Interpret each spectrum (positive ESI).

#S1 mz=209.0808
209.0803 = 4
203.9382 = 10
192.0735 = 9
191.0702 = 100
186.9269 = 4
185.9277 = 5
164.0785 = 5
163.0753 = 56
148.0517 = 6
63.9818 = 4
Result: [M+H]+ of 3,4-Dimethoxycinnamic acid (C11H12O4); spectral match. COc1ccc(C=CC(=O)O)cc1OC. (Phenylpropanoids and polyketides / Cinnamic acids and derivatives). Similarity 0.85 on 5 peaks. Retention 1.7 min.
Assigned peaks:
163.0753 C10H11O2+
191.0702 C11H11O3+
209.0803 precursor

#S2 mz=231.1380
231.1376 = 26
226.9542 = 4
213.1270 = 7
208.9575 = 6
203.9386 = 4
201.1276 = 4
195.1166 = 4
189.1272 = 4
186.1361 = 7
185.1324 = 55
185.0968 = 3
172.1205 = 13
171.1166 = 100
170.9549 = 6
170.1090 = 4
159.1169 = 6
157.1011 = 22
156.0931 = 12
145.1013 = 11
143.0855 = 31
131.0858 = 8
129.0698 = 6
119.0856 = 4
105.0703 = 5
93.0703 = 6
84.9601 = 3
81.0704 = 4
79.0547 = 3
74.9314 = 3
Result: Tentative: Dehydrocostus lactone (C15H18O2, [M+H]+), C=C1C(=O)OC2C1CCC(=C)C1CCC(=C)C12, or a close isomer. Ambiguous: Atractylenolide I (C=C1CCCC2(C)C=C3OC(=O)C(C)=C3CC12) fits too. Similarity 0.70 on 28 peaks. Retention 3.5 min.
Assigned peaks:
79.0547 C6H7+
81.0704 C6H9+
93.0703 C7H9+
105.0703 C8H9+
119.0856 C9H11+
129.0698 C10H9+
131.0858 C10H11+
143.0855 C11H11+
156.0931 C12H12+•
157.1011 C12H13+
159.1169 C12H15+
171.1166 C13H15+
185.1324 C14H17+
195.1166 C15H15+
213.1270 C15H17O+
231.1376 precursor

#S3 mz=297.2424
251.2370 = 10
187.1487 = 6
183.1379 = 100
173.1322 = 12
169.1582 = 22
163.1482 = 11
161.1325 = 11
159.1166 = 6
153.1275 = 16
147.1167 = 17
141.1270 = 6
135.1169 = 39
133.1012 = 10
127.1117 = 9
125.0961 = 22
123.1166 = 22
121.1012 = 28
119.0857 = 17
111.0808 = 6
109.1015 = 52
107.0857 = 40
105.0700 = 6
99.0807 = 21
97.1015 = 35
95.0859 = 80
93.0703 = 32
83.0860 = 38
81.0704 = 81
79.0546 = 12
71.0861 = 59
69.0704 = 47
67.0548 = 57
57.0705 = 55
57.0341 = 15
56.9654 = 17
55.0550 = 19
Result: Best formula C18H32O3 as [M+H]+; not identified further. Retention 6.3 min.
Assigned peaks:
55.0550 C4H7+
57.0341 C3H5O+
57.0705 C4H9+
67.0548 C5H7+
69.0704 C5H9+
71.0861 C5H11+
79.0546 C6H7+
81.0704 C6H9+
83.0860 C6H11+
93.0703 C7H9+
95.0859 C7H11+
97.1015 C7H13+
99.0807 C6H11O+
105.0700 C8H9+
107.0857 C8H11+
109.1015 C8H13+
111.0808 C7H11O+
119.0857 C9H11+
125.0961 C8H13O+
127.1117 C8H15O+
141.1270 C9H17O+
153.1275 C10H17O+
159.1166 C12H15+
161.1325 C12H17+
163.1482 C12H19+
169.1582 C11H21O+
183.1379 C11H19O2+
251.2370 C17H31O+

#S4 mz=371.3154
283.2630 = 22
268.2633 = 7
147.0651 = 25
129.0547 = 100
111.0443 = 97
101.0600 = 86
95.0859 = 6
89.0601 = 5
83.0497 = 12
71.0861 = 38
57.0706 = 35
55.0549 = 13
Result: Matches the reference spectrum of Di(2-ethylhexyl) adipate. Formula C22H42O4, ion [M+H]+, structure CCCCC(CC)COC(=O)CCCCC(=O)OCC(CC)CCCC. Class: Lipids and lipid-like molecules > Fatty Acyls. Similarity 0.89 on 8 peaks. Retention 8.3 min.
Assigned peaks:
55.0549 C4H7+
57.0706 C4H9+
71.0861 C5H11+
83.0497 C5H7O+
101.0600 C5H9O2+
111.0443 C6H7O2+
129.0547 C6H9O3+
147.0651 C6H11O4+

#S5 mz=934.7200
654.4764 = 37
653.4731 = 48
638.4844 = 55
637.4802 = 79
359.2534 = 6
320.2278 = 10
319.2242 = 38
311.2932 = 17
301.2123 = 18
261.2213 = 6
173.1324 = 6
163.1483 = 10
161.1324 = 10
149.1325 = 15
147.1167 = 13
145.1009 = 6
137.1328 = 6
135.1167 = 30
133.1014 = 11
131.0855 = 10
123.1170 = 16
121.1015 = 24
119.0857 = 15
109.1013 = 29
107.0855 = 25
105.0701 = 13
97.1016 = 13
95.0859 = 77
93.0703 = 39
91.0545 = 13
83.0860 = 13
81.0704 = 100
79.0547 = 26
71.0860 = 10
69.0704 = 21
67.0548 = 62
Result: Precursor ion composition C51H100NO13+; no structure assigned. Retention 10.6 min.
Assigned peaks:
67.0548 C5H7+
69.0704 C5H9+
71.0860 C5H11+
79.0547 C6H7+
81.0704 C6H9+
83.0860 C6H11+
91.0545 C7H7+
93.0703 C7H9+
95.0859 C7H11+
97.1016 C7H13+
105.0701 C8H9+
107.0855 C8H11+
109.1013 C8H13+
119.0857 C9H11+
131.0855 C10H11+
137.1328 C10H17+
149.1325 C11H17+
161.1324 C12H17+
163.1483 C12H19+
173.1324 C13H17+
261.2213 C18H29O+
638.4844 C33H68NO10+

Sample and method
Source: Euphorbiaceae
Mass spectrometer: Q-Exactive Plus
Preparation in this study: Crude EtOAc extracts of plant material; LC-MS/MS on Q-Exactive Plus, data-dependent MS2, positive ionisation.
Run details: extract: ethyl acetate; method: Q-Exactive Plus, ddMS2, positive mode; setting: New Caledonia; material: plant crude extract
Project: New Caledonian Euphorbiaceae part2
